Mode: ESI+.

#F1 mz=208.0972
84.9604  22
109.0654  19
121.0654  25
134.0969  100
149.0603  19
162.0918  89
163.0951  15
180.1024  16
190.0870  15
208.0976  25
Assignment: Likely formula C11H13NO3 ([M+H]+, ion C11H14NO3+). Observed at 9.8 min.
Structure candidates for C11H13NO3 [M+H]+, most likely first: CC(C)C1C(=O)OCc2ccc(C=O)n21: 19%; 2-formamido-3-phenylbutanoic acid, CC(c1ccccc1)C(NC=O)C(=O)O: 4%; other: 77%
Peaks: m/z 109.0654 C7H9O+ (C4H5NO2 lost); m/z 121.0654 C8H9O+ (C3H5NO2 lost); m/z 134.0969 C9H12N+ (C2H2O3 lost); m/z 149.0603 C9H9O2+ (C2H5NO lost); m/z 162.0918 C10H12NO+ (CH2O2 lost); m/z 180.1024 C10H14NO2+ (CO lost); m/z 190.0870 C11H12NO2+ (H2O lost); m/z 208.0976 precursor

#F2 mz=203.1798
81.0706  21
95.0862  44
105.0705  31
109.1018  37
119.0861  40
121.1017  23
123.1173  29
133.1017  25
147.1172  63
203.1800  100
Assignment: The ion is C15H23+. Observed at 9.4 min.
Peaks: m/z 81.0706 C6H9+; m/z 95.0862 C7H11+; m/z 105.0705 C8H9+ (C7H14 lost); m/z 109.1018 C8H13+ (C7H10 lost); m/z 119.0861 C9H11+ (C6H12 lost); m/z 121.1017 C9H13+ (C6H10 lost); m/z 123.1173 C9H15+ (C6H8 lost); m/z 133.1017 C10H13+ (C5H10 lost); m/z 147.1172 C11H15+ (C4H8 lost); m/z 203.1800 precursor

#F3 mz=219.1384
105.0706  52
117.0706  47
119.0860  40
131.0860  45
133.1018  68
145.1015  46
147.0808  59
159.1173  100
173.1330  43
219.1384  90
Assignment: The ion is C14H19O2+. Observed at 10.2 min.
Peaks: m/z 105.0706 C8H9+; m/z 117.0706 C9H9+; m/z 119.0860 C9H11+; m/z 131.0860 C10H11+ (C4H8O2 lost); m/z 133.1018 C10H13+ (C4H6O2 lost); m/z 145.1015 C11H13+ (C3H6O2 lost); m/z 147.0808 C10H11O+ (C4H8O lost); m/z 159.1173 C12H15+ (C2H4O2 lost); m/z 173.1330 C13H17+ (CH2O2 lost); m/z 219.1384 precursor

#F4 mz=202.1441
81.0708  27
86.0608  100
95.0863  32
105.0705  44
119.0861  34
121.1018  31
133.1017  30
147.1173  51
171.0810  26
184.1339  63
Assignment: The ion is C10H20NO3+. Observed at 10.0 min.
Peaks: m/z 81.0708 C6H9+; m/z 86.0608 C4H8NO+; m/z 95.0863 C7H11+; m/z 105.0705 C8H9+ (C2H11NO3 lost); m/z 119.0861 C9H11+ (CH9NO3 lost); m/z 121.1018 C9H13+ (CH7NO3 lost); m/z 184.1339 C10H18NO2+ (H2O lost)

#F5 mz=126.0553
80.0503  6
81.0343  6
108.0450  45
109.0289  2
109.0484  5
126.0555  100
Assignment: The ion is C6H8NO2+. Observed at 10.0 min.
Peaks: m/z 80.0503 C5H6N+ (CH2O2 lost); m/z 81.0343 C5H5O+ (CH3NO lost); m/z 108.0450 C6H6NO+ (H2O lost); m/z 109.0289 C6H5O2+ (NH3 lost); m/z 126.0555 precursor

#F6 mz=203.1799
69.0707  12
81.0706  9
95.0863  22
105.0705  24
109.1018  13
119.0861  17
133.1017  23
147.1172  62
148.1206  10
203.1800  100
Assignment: The ion is C15H23+. Observed at 10.2 min.
Peaks: m/z 69.0707 C5H9+; m/z 81.0706 C6H9+; m/z 95.0863 C7H11+; m/z 105.0705 C8H9+ (C7H14 lost); m/z 109.1018 C8H13+ (C7H10 lost); m/z 119.0861 C9H11+ (C6H12 lost); m/z 133.1017 C10H13+ (C5H10 lost); m/z 147.1172 C11H15+ (C4H8 lost); m/z 203.1800 precursor

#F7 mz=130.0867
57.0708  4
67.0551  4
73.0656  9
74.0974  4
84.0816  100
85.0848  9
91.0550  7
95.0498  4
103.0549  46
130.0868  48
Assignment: Likely formula C6H11NO2 ([M+H]+, ion C6H12NO2+). Observed at 9.7 min.
Peaks: m/z 73.0656 C4H9O+ (C2H3NO lost); m/z 74.0974 C4H12N+ (C2O2 lost); m/z 84.0816 C5H10N+ (CH2O2 lost); m/z 95.0498 C6H7O+ (H2O + NH3 lost); m/z 130.0868 precursor

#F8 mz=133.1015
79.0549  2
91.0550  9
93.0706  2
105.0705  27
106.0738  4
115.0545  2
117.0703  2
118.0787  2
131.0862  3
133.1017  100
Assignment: The ion is C10H13+. Observed at 9.7 min.
Peaks: m/z 79.0549 C6H7+ (C4H6 lost); m/z 91.0550 C7H7+ (C3H6 lost); m/z 93.0706 C7H9+ (C3H4 lost); m/z 105.0705 C8H9+ (C2H4 lost); m/z 117.0703 C9H9+ (CH4 lost); m/z 133.1017 precursor

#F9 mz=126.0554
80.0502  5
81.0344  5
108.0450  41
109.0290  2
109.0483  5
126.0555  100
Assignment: The ion is C6H8NO2+. Likely class: Phenols. Possibly formed in the source. Observed at 9.3 min.
Peaks: m/z 80.0502 C5H6N+ (CH2O2 lost); m/z 81.0344 C5H5O+ (CH3NO lost); m/z 108.0450 C6H6NO+ (H2O lost); m/z 109.0290 C6H5O2+ (NH3 lost); m/z 126.0555 precursor

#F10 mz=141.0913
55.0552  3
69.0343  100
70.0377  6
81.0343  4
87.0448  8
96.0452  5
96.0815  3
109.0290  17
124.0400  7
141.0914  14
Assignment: The ion is C8H13O2+. Observed at 9.6 min.
Peaks: m/z 69.0343 C4H5O+ (C4H8O lost); m/z 87.0448 C4H7O2+ (C4H6 lost); m/z 141.0914 precursor

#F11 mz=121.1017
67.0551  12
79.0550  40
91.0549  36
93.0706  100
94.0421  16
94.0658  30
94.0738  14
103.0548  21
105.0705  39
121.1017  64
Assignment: The ion is C9H13+. Observed at 9.3 min.
Peaks: m/z 67.0551 C5H7+ (C4H6 lost); m/z 79.0550 C6H7+ (C3H6 lost); m/z 91.0549 C7H7+ (C2H6 lost); m/z 93.0706 C7H9+ (C2H4 lost); m/z 105.0705 C8H9+ (CH4 lost); m/z 121.1017 precursor

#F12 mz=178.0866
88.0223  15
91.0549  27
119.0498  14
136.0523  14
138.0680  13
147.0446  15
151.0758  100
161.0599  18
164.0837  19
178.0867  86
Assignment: The ion is C10H12NO2+. Observed at 9.5 min.
Peaks: m/z 91.0549 C7H7+ (C3H5NO2 lost); m/z 119.0498 C8H7O+ (C2H5NO lost); m/z 136.0523 C8H8O2+•; m/z 138.0680 C8H10O2+•; m/z 147.0446 C9H7O2+ (CH5N lost); m/z 151.0758 C9H11O2+ (HCN lost); m/z 161.0599 C10H9O2+ (NH3 lost); m/z 178.0867 precursor

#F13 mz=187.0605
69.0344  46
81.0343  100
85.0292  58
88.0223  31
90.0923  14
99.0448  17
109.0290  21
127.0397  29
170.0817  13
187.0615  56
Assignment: The ion is C8H11O5+. Observed at 9.7 min.
Structure candidates for C8H12O6 [M+H-H2O]+, most likely first: CC(=O)OC1C(O)C2COC(O2)C1O: 13%; CC(=O)OC1C2OCC(O2)C(O)C1O: 12%; other: 75%
Peaks: m/z 69.0344 C4H5O+; m/z 81.0343 C5H5O+; m/z 85.0292 C4H5O2+; m/z 99.0448 C5H7O2+ (C3H4O3 lost); m/z 109.0290 C6H5O2+ (C2H6O3 lost); m/z 127.0397 C6H7O3+ (C2H4O2 lost); m/z 187.0615 precursor

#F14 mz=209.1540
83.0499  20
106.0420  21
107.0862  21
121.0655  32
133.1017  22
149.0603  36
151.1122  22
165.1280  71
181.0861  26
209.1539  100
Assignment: Likely formula C13H20O2 ([M+H]+, ion C13H21O2+). Observed at 10.1 min.
Peaks: m/z 83.0499 C5H7O+; m/z 106.0420 C7H6O+•; m/z 107.0862 C8H11+; m/z 121.0655 C8H9O+ (C5H12O lost); m/z 133.1017 C10H13+ (C3H8O2 lost); m/z 151.1122 C10H15O+ (C3H6O lost); m/z 165.1280 C11H17O+ (C2H4O lost); m/z 209.1539 precursor

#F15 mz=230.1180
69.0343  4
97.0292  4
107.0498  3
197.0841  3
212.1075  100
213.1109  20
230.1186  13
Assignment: Likely formula C14H15NO2 ([M+H]+, ion C14H16NO2+). Observed at 9.5 min.
Structure candidates for C14H15NO2 [M+H]+, most likely first: 4-[(2-hydroxy-2-phenylethyl)amino]phenol, Oc1ccc(NCC(O)c2ccccc2)cc1: 19%; other: 81%
Peaks: m/z 69.0343 C4H5O+; m/z 212.1075 C14H14NO+ (H2O lost); m/z 230.1186 precursor

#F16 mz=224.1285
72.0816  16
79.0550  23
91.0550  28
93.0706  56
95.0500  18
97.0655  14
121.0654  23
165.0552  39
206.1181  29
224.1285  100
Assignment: The ion is C12H18NO3+. Observed at 9.3 min.
Peaks: m/z 72.0816 C4H10N+; m/z 79.0550 C6H7+; m/z 91.0550 C7H7+; m/z 93.0706 C7H9+; m/z 95.0500 C6H7O+; m/z 97.0655 C6H9O+; m/z 121.0654 C8H9O+; m/z 165.0552 C9H9O3+ (C3H9N lost); m/z 206.1181 C12H16NO2+ (H2O lost); m/z 224.1285 precursor

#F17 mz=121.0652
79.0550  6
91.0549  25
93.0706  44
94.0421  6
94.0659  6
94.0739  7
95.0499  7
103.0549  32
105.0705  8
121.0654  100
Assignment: The ion is C8H9O+. Likely class: Benzene and substituted derivatives. Observed at 9.3 min.
Peaks: m/z 79.0550 C6H7+ (C2H2O lost); m/z 91.0549 C7H7+ (CH2O lost); m/z 93.0706 C7H9+ (CO lost); m/z 94.0421 C6H6O+•; m/z 95.0499 C6H7O+ (C2H2 lost); m/z 103.0549 C8H7+ (H2O lost); m/z 121.0654 precursor

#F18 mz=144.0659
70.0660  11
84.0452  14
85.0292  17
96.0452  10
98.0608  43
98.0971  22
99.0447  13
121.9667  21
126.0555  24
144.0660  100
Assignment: The ion is C6H10NO3+. Observed at 9.9 min.
Peaks: m/z 70.0660 C4H8N+ (C2H2O3 lost); m/z 84.0452 C4H6NO+ (C2H4O2 lost); m/z 85.0292 C4H5O2+ (C2H5NO lost); m/z 96.0452 C5H6NO+ (CH4O2 lost); m/z 98.0608 C5H8NO+ (CH2O2 lost); m/z 99.0447 C5H7O2+ (CH3NO lost); m/z 126.0555 C6H8NO2+ (H2O lost); m/z 144.0660 precursor

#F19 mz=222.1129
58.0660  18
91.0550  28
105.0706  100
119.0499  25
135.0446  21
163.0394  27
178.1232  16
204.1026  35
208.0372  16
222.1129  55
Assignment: The ion is C12H16NO3+. Observed at 10.1 min.
Peaks: m/z 58.0660 C3H8N+; m/z 91.0550 C7H7+; m/z 105.0706 C8H9+; m/z 119.0499 C8H7O+; m/z 135.0446 C8H7O2+ (C4H9NO lost); m/z 163.0394 C9H7O3+ (C3H9N lost); m/z 178.1232 C11H16NO+ (CO2 lost); m/z 204.1026 C12H14NO2+ (H2O lost); m/z 222.1129 precursor

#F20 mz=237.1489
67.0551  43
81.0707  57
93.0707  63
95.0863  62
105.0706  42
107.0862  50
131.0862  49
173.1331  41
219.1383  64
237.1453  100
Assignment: Not annotated. Observed at 9.3 min.

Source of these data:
Organism or sample type: Cyrtopodium glutiniferum
MS platform: Q Exactive Plus
Preparation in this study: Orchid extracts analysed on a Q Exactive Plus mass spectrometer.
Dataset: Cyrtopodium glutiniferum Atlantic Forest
